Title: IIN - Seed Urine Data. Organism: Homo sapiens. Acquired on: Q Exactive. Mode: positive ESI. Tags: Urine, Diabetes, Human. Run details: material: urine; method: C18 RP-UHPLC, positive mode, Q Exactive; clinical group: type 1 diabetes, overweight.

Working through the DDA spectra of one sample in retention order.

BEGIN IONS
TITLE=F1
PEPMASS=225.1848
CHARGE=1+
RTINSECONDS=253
55.0547 30 C4H7+
67.0545 44 C5H7+
69.0701 37 C5H9+
71.0494 38 C4H7O+
71.0857 19 C5H11+
81.0700 89 C6H9+
83.0856 33 C6H11+
93.0699 25 C7H9+
95.0855 99 C7H11+
97.1011 33 C7H13+
109.1011 63 C8H13+
119.0856 18 C9H11+
121.1010 18 C9H13+
123.1168 37 C9H15+
133.1012 28
189.1637 42 C14H21+ (2 H2O lost)
197.1898 100 C13H25O+ (CO lost)
207.1744 28 C14H23O+ (H2O lost)
END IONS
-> Composition C14H25O2+; not identified further. Likely class: Fatty Acyls. (p = 1.00)

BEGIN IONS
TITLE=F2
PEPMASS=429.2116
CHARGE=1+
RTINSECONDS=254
81.0699 11 C6H9+
95.0855 12 C7H11+
107.0854 9 C8H11+
114.0662 10
115.0756 10 C6H11O2+
119.0855 13 C9H11+
121.0647 13 C8H9O+
133.1011 21 C10H13+
149.1324 17 C11H17+
163.1117 33 C11H15O+
173.1324 34 C13H17+
175.1116 32 C12H15O+
175.1479 12 C13H19+
189.1637 24 C14H21+
217.1587 100 C15H21O+
235.1692 64 C15H23O2+
253.1786 16 C15H25O3+
309.2567 13
END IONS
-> C21H33O9+; most likely C21H32O9 as [M+H]+. No structure assigned. (p = 0.97)

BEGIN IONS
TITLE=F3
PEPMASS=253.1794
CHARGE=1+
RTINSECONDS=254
69.0701 28 C5H9+
81.0700 31 C6H9+
93.0699 25 C7H9+
95.0855 28 C7H11+
105.0698 23 C8H9+
107.0855 27 C8H11+
115.0755 31 C6H11O2+
119.0855 31 C9H11+
121.1012 23 C9H13+
133.1011 67 C10H13+
147.1168 31 C11H15+
149.1324 69 C11H17+
173.1324 100 C13H17+ (C2H8O3 lost)
175.1481 30 C13H19+ (C2H6O3 lost)
189.1635 50 C14H21+ (CH2O2 + H2O lost)
211.1077 31
217.1585 45 C15H21O+ (2 H2O lost)
235.1691 91 C15H23O2+ (H2O lost)
END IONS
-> Composition C15H25O3+; not identified further. (p = 1.00)

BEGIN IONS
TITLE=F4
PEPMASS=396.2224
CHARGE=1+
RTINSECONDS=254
57.0703 6 C4H9+
69.0701 11 C5H9+
81.0699 6 C6H9+
83.0856 17 C6H11+
85.0284 7 C4H5O2+
93.0699 6 C7H9+
95.0855 12 C7H11+
97.0646 6 C6H9O+
107.0855 10 C8H11+
109.1012 10 C8H13+
111.0804 11 C7H11O+
115.0752 7 C6H11O2+
121.1013 7 C9H13+
125.1324 12 C9H17+
129.0909 6 C7H13O2+
149.1325 46 C11H17+
167.1430 89 C11H19O+
185.1535 100 C11H21O2+
END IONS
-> C17H34NO9+; most likely C17H30O9 as [M+NH4]+. No structure assigned. (p = 0.98)

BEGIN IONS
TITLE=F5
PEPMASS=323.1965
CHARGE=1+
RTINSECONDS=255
79.0543 16 C6H7+
81.0700 31 C6H9+
84.0444 33 C4H6NO+
91.0542 12 C7H7+
93.0698 46 C7H9+
99.0439 25
101.0708 14 C4H9N2O+
107.0855 15 C8H11+
129.0656 31 C5H9N2O2+
130.0498 100 C5H8NO3+
131.0853 12 C10H11+
133.1011 13 C10H13+
135.1167 18 C10H15+
147.0762 52 C5H11N2O3+
149.1324 25 C11H17+
159.1168 41 C12H15+
177.1273 69 C12H17O+
188.0704 14
END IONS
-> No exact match. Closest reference: FA 11:2 amide of glutamine ([M+H]+ 311.1965), shifted by +12.0000 (+C). So [M+H]+ of C17H26N2O4. The scaffold is a hypothesis.

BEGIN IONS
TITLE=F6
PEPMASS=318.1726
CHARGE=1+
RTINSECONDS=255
69.0701 51 C5H9+
81.0700 48 C6H9+
88.0393 57 C3H6NO2+
93.0698 21 C7H9+
95.0855 73 C7H11+
119.0854 30 C9H11+
127.0212 27 C6H7OS+
133.1010 17 C10H13+
135.1168 21 C10H15+
137.1324 29 C10H17+
145.0317 27 C6H9O2S+
161.1324 42 C12H17+
169.1045 100 C10H17S+
179.1428 20 C12H19O+
183.1199 18 C11H19S+
211.1150 31 C12H19OS+
229.1255 69 C12H21O2S+ (C3H7NO2 lost)
263.1639 21
END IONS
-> Composition C15H28NO4S+; not identified further. Likely class: Carboxylic acids and derivatives. (p = 0.98)

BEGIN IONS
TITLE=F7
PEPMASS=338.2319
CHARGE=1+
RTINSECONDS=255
60.0812 10 C3H10N+
67.0545 2
79.0543 6 C6H7+
81.0700 3
85.0284 100 C4H5O2+
93.0698 7 C7H9+
107.0854 5 C8H11+
121.1011 2
135.1167 6 C10H15+
144.1019 3
149.1324 14 C11H17+
157.0496 3
159.1167 6 C12H15+
177.1273 6 C12H17O+
195.1377 2
279.1583 18 C16H23O4+ (C3H9N lost)
338.2320 58 C19H32NO4+ (precursor)
END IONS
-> CAR 12:3, C19H31NO4, [M+H]+; acylcarnitine by its class-specific fragments.

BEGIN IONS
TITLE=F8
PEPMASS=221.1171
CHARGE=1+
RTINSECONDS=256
81.0700 25 C6H9+
91.0541 33 C7H7+
93.0698 36 C7H9+
105.0334 100 C7H5O+
105.0698 41 C8H9+
107.0853 26 C8H11+
119.0855 65 C9H11+
121.1012 34 C9H13+
129.0698 24 C10H9+ (C3H8O3 lost)
133.1010 45 C10H13+ (C3H4O3 lost)
147.1167 34 C11H15+ (C2H2O3 lost)
157.1009 29 C12H13+ (CH2O2 + H2O lost)
161.0963 31 C11H13O+ (C2H4O2 lost)
161.1324 75
175.1118 39 C12H15O+ (CH2O2 lost)
175.1479 52
194.0919 24
203.1437 24
END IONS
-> C13H17O3+; most likely C13H16O3 as [M+H]+. No structure assigned. (p = 0.85)

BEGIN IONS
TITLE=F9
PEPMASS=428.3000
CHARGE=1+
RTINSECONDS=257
60.0812 13 C3H10N+
79.0543 8 C6H7+
81.0699 13 C6H9+
85.0285 48 C4H5O2+
91.0543 8 C7H7+
93.0699 13 C7H9+
95.0855 13 C7H11+
107.0856 11 C8H11+
109.1012 8 C8H13+
119.0854 15 C9H11+
121.1010 8 C9H13+
123.1168 10 C9H15+
133.1011 11 C10H13+
144.1018 8 C7H14NO2+
145.0495 11 C6H9O4+
189.1637 22 C14H21+
304.1169 16
428.3005 100 C23H42NO6+ (precursor)
END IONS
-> [M+H]+ of CAR 16:2;O2, C23H41NO6 (rule-based lipid annotation). The places of the oxygens and of any double bond are not determined.

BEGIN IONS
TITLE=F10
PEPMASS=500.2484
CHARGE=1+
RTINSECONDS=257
85.0284 5 C4H5O2+
141.0181 15 C6H5O4+
151.0753 100 C9H11O2+
152.0786 4
162.1124 48 C7H16NO3+
163.0753 7 C10H11O2+
175.0753 14 C11H11O2+
177.0909 5 C11H13O2+
191.1065 38 C12H15O2+
203.1061 6 C13H15O2+
217.0860 4 C13H13O3+
261.1847 4
271.1689 15 C18H23O2+
289.1791 64 C18H25O3+
290.1823 6
291.0852 3
307.1896 11 C18H27O4+
372.1922 4
END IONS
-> Composition C24H38NO10+; not identified further. (p = 0.99)

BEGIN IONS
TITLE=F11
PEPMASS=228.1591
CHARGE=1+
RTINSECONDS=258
60.0448 14 C2H6NO+
61.0400 7
67.0545 20 C5H7+
69.0701 4
81.0700 53 C6H9+
86.0600 4
105.0698 4
107.0854 4
114.0661 7
123.1167 55 C9H15+
133.1010 11 C10H13+ (C2H9NO3 lost)
140.1433 100 C9H18N+ (C3H4O3 lost)
147.1165 8 C11H15+ (CH7NO3 lost)
151.1119 14 C10H15O+ (C2H7NO2 lost)
163.0027 6
169.1215 4 C10H17O2+ (C2H5NO lost)
182.1538 24 C11H20NO+ (CH2O2 lost)
186.1488 35 C10H20NO2+ (C2H2O lost)
END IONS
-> C12H22NO3+; most likely C12H21NO3 as [M+H]+. No structure assigned. (p = 0.98).
Possible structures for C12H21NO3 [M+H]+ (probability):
  CCCCCC=CCC(NC(C)=O)C(=O)O (in silico), p=0.13
  none of these, p=0.87

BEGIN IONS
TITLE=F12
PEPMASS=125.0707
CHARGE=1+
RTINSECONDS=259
55.0547 2 C4H7+ (C2H2N2O lost)
79.0545 3
80.0496 8 C5H6N+ (CH3NO lost)
81.0144 3
81.0336 4 C5H5O+ (CH4N2 lost)
82.0652 5 C5H8N+ (HNCO lost)
83.0606 4 C4H7N2+ (C2H2O lost)
84.0444 7 C4H6NO+ (C2H3N lost)
84.9597 20
90.0195 2
96.0444 5 C5H6NO+ (CH3N lost)
96.0681 23
97.0760 39 C5H9N2+ (CO lost)
98.0600 5 C5H8NO+ (HCN lost)
102.9702 5
107.0602 3 C6H7N2+ (H2O lost)
108.0443 26 C6H6NO+ (NH3 lost)
125.0709 100 C6H9N2O+ (precursor)
END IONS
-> C6H9N2O+; most likely C6H8N2O as [M+H]+. No structure assigned. (p = 0.81)

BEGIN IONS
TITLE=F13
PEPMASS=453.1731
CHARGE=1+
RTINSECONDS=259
61.0399 8
69.0703 3
95.0856 9 C7H11+
109.1011 6 C8H13+
114.0660 7
142.9382 3
189.1640 3
197.1903 6 C13H25O+
199.0212 13 C6H8NaO6+
207.1739 8 C14H23O+
217.0313 15 C6H10NaO7+
225.1853 10 C14H25O2+
259.1302 11 C14H20NaO3+
259.1898 7 C14H27O4+
277.1407 100 C14H22NaO4+
277.1766 43 C15H26NaO3+
278.1430 8
278.1726 5
END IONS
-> C20H30NaO10+; most likely C20H30O10 as [M+Na]+. No structure assigned. (p = 0.91)

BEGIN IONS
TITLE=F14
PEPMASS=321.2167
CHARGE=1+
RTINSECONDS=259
55.0546 2
83.0855 5 C6H11+
126.0912 7 C7H12NO+
136.1120 34 C9H14N+
178.1225 10 C11H16NO+
196.1330 100 C11H18NO2+
197.1364 7
261.1958 16 C16H25N2O+ (C2H4O2 lost)
321.2165 9 C18H29N2O3+ (precursor)
END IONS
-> Tentative composition C18H29N2O3+. (p = 0.81)

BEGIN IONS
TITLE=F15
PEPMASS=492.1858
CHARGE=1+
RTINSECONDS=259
61.0400 5
86.0964 4
95.0855 4 C7H11+
132.1020 7
141.0178 4
207.0804 12 C15H11O+
233.1535 54 C15H21O2+
235.0753 41 C16H11O2+
237.1487 5 C14H21O3+
237.1846 4 C15H25O2+
239.1065 12 C16H15O2+
256.1902 4
257.0806 15 C15H13O4+
267.1011 58 C17H15O3+
268.1051 5
299.1270 100 C18H19O4+
300.1304 9
427.1931 4
END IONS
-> C24H30NO10+; most likely C24H26O10 as [M+NH4]+. No structure assigned. (p = 0.98)

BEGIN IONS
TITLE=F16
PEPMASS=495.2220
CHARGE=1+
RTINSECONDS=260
85.0285 5 C4H5O2+
97.1012 4 C7H13+
109.1011 3
125.0960 6 C8H13O+
149.0961 11 C10H13O+
165.0910 100 C10H13O2+
166.0945 4
177.0908 10 C11H13O2+
189.0908 5 C12H13O2+
191.1066 4
203.1065 21 C13H15O2+
205.1224 5 C13H17O2+
255.1741 3
273.1482 5 C17H21O3+
283.1686 26 C19H23O2+
291.1583 4 C17H23O4+
301.1790 39 C19H25O3+
319.1898 23 C19H27O4+
END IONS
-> Composition C25H35O10+; not identified further. (p = 0.94)

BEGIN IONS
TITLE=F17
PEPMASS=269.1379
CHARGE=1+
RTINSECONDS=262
61.0401 9
67.0545 7 C5H7+
69.0701 10 C5H9+
81.0699 11 C6H9+
93.0699 10 C7H9+
95.0855 9 C7H11+
107.0854 11 C8H11+
109.1011 8 C8H13+
121.1012 13 C9H13+
135.1168 7 C10H15+
145.1010 7 C11H13+
149.0962 22 C10H13O+
204.1384 12
205.1224 7 C13H17O2+ (CH2O2 + H2O lost)
205.1585 11
209.1170 100 C12H17O3+ (C2H4O2 lost)
233.1532 20
251.1272 12 C14H19O4+ (H2O lost)
END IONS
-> Composition C14H21O5+; not identified further. (p = 0.99)

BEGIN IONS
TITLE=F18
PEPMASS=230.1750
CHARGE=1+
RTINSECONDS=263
61.0400 21
71.0858 23 C5H11+
81.0698 18 C6H9+
86.0964 100 C5H12N+
99.0802 15 C6H11O+
105.0699 8 C8H9+
107.0851 14 C8H11+
119.0853 8 C9H11+
121.1016 9 C9H13+
126.0914 20 C7H12NO+
132.1018 72 C6H14NO2+ (C6H10O lost)
133.1011 31 C10H13+ (C2H11NO3 lost)
142.0867 7 C7H12NO2+ (C5H12O lost)
147.0249 8
147.1166 34 C11H15+ (CH9NO3 lost)
165.1275 9 C11H17O+ (CH7NO2 lost)
175.1112 9
185.1293 18
END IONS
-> C12H24NO3+; most likely C12H23NO3 as [M+H]+. No structure assigned. (p = 0.99)

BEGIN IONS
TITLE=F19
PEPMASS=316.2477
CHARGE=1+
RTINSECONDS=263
60.0812 8 C3H10N+
71.0857 3 C5H11+
81.0700 2 C6H9+
85.0284 100 C4H5O2+
86.0317 4
137.1324 6
144.1017 2 C7H14NO2+
257.1744 11 C14H25O4+ (C3H9N lost)
316.2477 36 C17H34NO4+ (precursor)
END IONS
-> Lipid CAR 10:0 (C17H33NO4, [M+H]+), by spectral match.

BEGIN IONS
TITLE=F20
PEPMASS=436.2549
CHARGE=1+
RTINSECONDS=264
69.0701 20 C5H9+
81.0699 19 C6H9+
83.0855 20 C6H11+
95.0854 25 C7H11+
97.1011 26 C7H13+
107.0854 12 C8H11+
109.1011 26 C8H13+
111.1166 13 C8H15+
119.0854 16 C9H11+
123.1166 22 C9H15+
133.1010 29 C10H13+
141.0181 17 C6H5O4+
147.1167 15 C11H15+
161.1325 11 C12H17+
165.1636 15 C12H21+
189.1636 98 C14H21+
207.1742 100 C14H23O+
225.1848 38 C14H25O2+
END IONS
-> C20H38NO9+; most likely C20H34O9 as [M+NH4]+. No structure assigned. (p = 0.95)

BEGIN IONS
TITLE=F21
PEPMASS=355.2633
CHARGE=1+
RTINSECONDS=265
67.0544 29 C5H7+
81.0700 79 C6H9+
85.0285 37 C4H5O2+
93.0698 45 C7H9+
95.0855 35 C7H11+
105.0696 31 C8H9+
107.0854 43 C8H11+
114.0662 23
119.0854 23 C9H11+
131.0854 30 C10H11+
133.1011 51 C10H13+
135.1165 48 C10H15+
145.1011 66 C11H13+
147.1166 36 C11H15+
153.1274 44 C10H17O+
159.1167 66 C12H15+
161.1318 27 C12H17+
355.2631 100 C24H35O2+ (precursor)
END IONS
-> Composition C24H35O2+; not identified further. (p = 1.00).
Possible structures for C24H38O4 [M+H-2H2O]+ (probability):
  Apocholic acid, CC(CCC(=O)O)C1CCC2=C3CCC4CC(O)CCC4(C)C3CC(O)C21C, p=0.07
  3a,7k-chenodeoxy-cholic-acid, CC(CCC(=O)O)C1CCC2C3C(=O)CC4CC(O)CCC4(C)C3CCC12C, p=0.04
  none of these, p=0.89

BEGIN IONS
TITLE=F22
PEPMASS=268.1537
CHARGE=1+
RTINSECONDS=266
69.0701 3
136.0755 14 C8H10NO+
148.0755 37 C9H10NO+
162.0912 6 C10H12NO+
166.0861 24 C9H12NO2+
204.1382 100 C13H18NO+ (CH2O2 + H2O lost)
205.1416 7
222.1487 17 C13H20NO2+ (CH2O2 lost)
250.1434 22 C14H20NO3+ (H2O lost)
268.1537 23 C14H22NO4+ (precursor)
END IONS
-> C14H22NO4+; most likely C14H21NO4 as [M+H]+. No structure assigned. (p = 0.86)

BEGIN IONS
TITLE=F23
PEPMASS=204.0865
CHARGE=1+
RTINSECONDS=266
60.0448 26 C2H6NO+
84.0444 33 C4H6NO+
84.9597 44
96.0443 10 C5H6NO+
98.0600 9 C5H8NO+
98.9866 12
102.9701 14
116.9970 18
126.0549 57 C6H8NO2+ (C2H6O3 lost)
135.0075 21
138.0548 100 C7H8NO2+ (CH6O3 lost)
144.0655 28 C6H10NO3+ (C2H4O2 lost)
144.9920 22
163.0026 70
168.0655 11 C8H10NO3+ (2 H2O lost)
181.0130 9
186.0762 8 C8H12NO4+ (H2O lost)
204.0868 9 C8H14NO5+ (precursor)
END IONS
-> Composition C8H14NO5+; not identified further. (p = 1.00)

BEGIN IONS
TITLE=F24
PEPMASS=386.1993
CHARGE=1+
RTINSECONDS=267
60.0812 15 C3H10N+
69.0701 39 C5H9+
81.0700 22 C6H9+
85.0284 100 C4H5O2+
88.0393 17 C3H6NO2+
93.0698 15 C7H9+
95.0854 24 C7H11+
105.0698 14 C8H9+
107.0854 19 C8H11+
109.1011 16 C8H13+
114.0547 51 C5H8NO2+
114.0659 13
119.0854 15 C9H11+
133.1010 14 C10H13+
142.0498 19 C6H8NO3+
160.0604 85 C6H10NO4+
308.1672 24 C17H26NO2S+ (C2H6O3 lost)
322.1830 29 C18H28NO2S+ (CH2O2 + H2O lost)
END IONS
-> Tentative composition C19H32NO5S+. (p = 0.81)

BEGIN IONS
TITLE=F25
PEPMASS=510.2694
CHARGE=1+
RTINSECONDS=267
85.0285 7 C4H5O2+
109.1011 10 C8H13+
114.0660 13
141.0181 7 C6H5O4+
145.1012 14 C11H13+
171.1169 13 C13H15+
189.1273 100 C13H17O+
190.1309 7
201.1270 7 C14H17O+
238.1699 8
253.1947 48 C19H25+
271.2051 75 C19H27O+
272.2091 9
299.1995 73 C20H27O2+
300.2042 8
334.2371 11 C20H32NO3+
334.2729 54 C21H36NO2+
335.2158 10
END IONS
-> Composition C26H40NO9+; not identified further. (p = 0.97)

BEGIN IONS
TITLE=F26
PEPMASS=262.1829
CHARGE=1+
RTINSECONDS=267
61.0110 24 C2H5S+
67.0545 5 C5H7+
69.0701 18 C5H9+
81.0700 10 C6H9+
83.0856 25 C6H11+
93.0698 15 C7H9+
95.0855 10 C7H11+
97.0648 12 C6H9O+
107.0854 17 C8H11+
109.1011 11 C8H13+
111.0804 11 C7H11O+
121.1011 13 C9H13+
149.1325 90 C11H17+
167.1429 63 C11H19O+ (C2H9NOS lost)
185.1534 20 C11H21O2+ (C2H7NS lost)
209.1172 9
245.1567 100 C13H25O2S+ (NH3 lost)
246.1599 8
END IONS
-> C13H28NO2S+ fits the precursor and fragments; [M+H]+ of C13H27NO2S. Structure not assigned.

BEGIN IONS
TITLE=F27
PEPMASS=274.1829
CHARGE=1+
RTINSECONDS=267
55.0547 12 C4H7+
61.0110 14 C2H5S+
69.0701 59 C5H9+
81.0700 36 C6H9+
83.0856 15 C6H11+
85.0106 13 C4H5S+
95.0855 52 C7H11+
119.0854 16 C9H11+
127.0211 28 C6H7OS+
135.1167 14 C10H15+
137.1323 26 C10H17+
145.0317 37 C6H9O2S+
161.1324 35 C12H17+
169.1044 100 C10H17S+
183.1200 18 C11H19S+ (C3H9NO2 lost)
211.1150 41 C12H19OS+ (C2H9NO lost)
229.1255 86 C12H21O2S+ (C2H7N lost)
257.1566 72 C14H25O2S+ (NH3 lost)
END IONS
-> Composition C14H28NO2S+; not identified further. (p = 0.93)

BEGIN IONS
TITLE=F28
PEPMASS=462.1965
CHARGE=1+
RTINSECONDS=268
209.1171 100 C12H17O3+
210.1204 5
251.1275 58 C14H19O4+
252.1308 4
269.1378 17 C14H21O5+
END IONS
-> C20H32NO11+; most likely C20H28O11 as [M+NH4]+. No structure assigned. (p = 0.99)

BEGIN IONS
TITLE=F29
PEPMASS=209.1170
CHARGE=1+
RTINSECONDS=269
57.0703 6 C4H9+
69.0701 2
79.0544 1
81.0699 1
84.9596 2
107.0493 2
107.0855 1
121.0283 4 C7H5O2+ (C5H12O lost)
135.0439 18 C8H7O2+ (C4H10O lost)
139.0388 35 C7H7O3+ (C5H10 lost)
145.1010 2
149.0599 1
153.0545 51 C8H9O3+ (C4H8 lost)
154.0578 2
163.1118 2
181.0962 2
191.1062 2 C12H15O2+ (H2O lost)
209.1170 100 C12H17O3+ (precursor)
END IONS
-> Composition C12H17O3+; not identified further. (p = 1.00)
